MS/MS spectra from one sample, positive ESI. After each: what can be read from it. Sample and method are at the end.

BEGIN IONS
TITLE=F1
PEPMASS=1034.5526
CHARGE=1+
145.0524 1 C9H7NO+•
163.0608 2 C6H11O5+
255.2114 3 C19H27+
273.2228 3 C19H29O+
398.3452 1 C27H44NO+
416.3506 6
417.3464 3
578.4054 2
741.4335 1
1034.5525 100 C50H84NO21+ precursor
END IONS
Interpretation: [M+H]+ of C50H83NO21: Tomatine, CC1CCC2(NC1)OC1CC3C4CCC5CC(OC6OC(CO)C(OC7OC(CO)C(O)C(OC8OCC(O)C(O)C8O)C7OC7OC(CO)C(O)C(O)C7O)C(O)C6O)CCC5(C)C4CCC3(C)C1C2C, or an isomer much like it. Eluted at 4.6 min.
Ranked candidates for C50H83NO21 [M+H]+: Tomatine, CC1CCC2(NC1)OC1CC3C4CCC5CC(OC6OC(CO)C(OC7OC(CO)C(O)C(OC8OCC(O)C(O)C8O)C7OC7OC(CO)C(O)C(O)C7O)C(O)C6O)CCC5(C)C4CCC3(C)C1C2C 40% | CC1CCC2(NC1)OC1CC3C4CCC5CC(OC6OC(CO)C(OC7OC(CO)C(OC8OCC(O)C(O)C8O)C(O)C7OC7OC(CO)C(O)C(O)C7O)C(O)C6O)CCC5(C)C4CCC3(C)C1C2C 19% | not listed 41%

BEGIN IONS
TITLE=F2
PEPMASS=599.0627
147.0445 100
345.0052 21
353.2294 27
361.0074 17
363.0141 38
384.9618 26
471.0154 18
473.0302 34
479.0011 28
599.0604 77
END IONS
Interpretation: Unassigned. Eluted at 4.8 min.

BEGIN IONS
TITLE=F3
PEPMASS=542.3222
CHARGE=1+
86.0985 6
146.9825 100 C2H5NaO4P+
240.0997 5
337.2092 4
337.2744 83
338.2773 17
359.2570 7 C21H36NaO3+
483.2480 74
484.2524 22
542.3228 32 C26H50NNaO7P+ precursor
END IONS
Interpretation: Ion C26H50NNaO7P+, likely [M+Na]+ of C26H50NO7P; structure open. Likely class: Glycerophospholipids. Eluted at 6.7 min.

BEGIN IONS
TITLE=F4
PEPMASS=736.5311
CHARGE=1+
164.0099 2
184.0733 4 C9H12O4+•
277.1844 1 C20H23N+•
306.2803 5 C20H36NO+
597.4886 2
733.5465 3
736.5323 100 C42H75NO7P+ precursor
END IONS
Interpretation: Level 3: PC O-34:6 | C42H74NO7P | [M+H]+. Sum composition; the individual chains are not resolved. Eluted at 9.9 min.

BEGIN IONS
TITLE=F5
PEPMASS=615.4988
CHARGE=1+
109.1032 18
121.1017 15 C9H13+
123.1180 12 C9H15+
149.1325 14 C11H17+
261.2210 25
335.2579 31
337.2745 46 C21H37O3+
597.4888 24 C39H65O4+
598.4888 19
615.5012 100 C39H67O5+ precursor
END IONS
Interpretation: Best ion formula, uncertain: C39H67O5+. Eluted at 9.9 min.

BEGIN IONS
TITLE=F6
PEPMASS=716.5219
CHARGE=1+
250.2533 10 C17H32N+
262.2534 100 C18H32N+
263.2565 26
280.2657 14 C18H34NO+
516.4776 27
534.4894 13 C34H64NO3+
575.5034 81 C37H67O4+
576.5079 35
577.5082 11
696.5408 9
END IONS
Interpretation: Level 3: PE 34:2 | C39H74NO8P | [M+H]+. Only the total of carbons and double bonds is known. Eluted at 10.0 min.

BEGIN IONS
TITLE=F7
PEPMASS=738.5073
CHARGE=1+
109.1012 6 C8H13+
121.1024 5 C9H13+
135.1168 6 C10H15+
164.0079 7
304.2639 10 C20H34NO+
306.2762 5
461.2068 6
597.4888 100
598.4916 48
599.4905 14
END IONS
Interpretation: Fragments are those of a phosphatidylethanolamine. Mass fits PE 36:5, C41H72NO8P, as [M+H]+. Only the total of carbons and double bonds is known. Eluted at 10.3 min.

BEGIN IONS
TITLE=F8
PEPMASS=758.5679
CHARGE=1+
125.0016 3
164.0100 3
184.0737 100 C5H15NO4P+
185.0791 6
226.9523 4
313.2743 12 C19H37O3+
337.2736 7
575.5068 5 C37H67O4+
576.5106 4
758.5725 10 C42H81NO8P+ precursor
END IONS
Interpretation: PC 34:2, C42H80NO8P, [M+H]+; phosphatidylcholine by its class-specific fragments. Sum composition; the individual chains are not resolved. Eluted at 10.5 min.

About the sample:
Source given for the study: food metagenome
Acquired on: maXis
Method: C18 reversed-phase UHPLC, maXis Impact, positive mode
Material: tomato
Extract: ethanol
Time: Day 2
Dataset: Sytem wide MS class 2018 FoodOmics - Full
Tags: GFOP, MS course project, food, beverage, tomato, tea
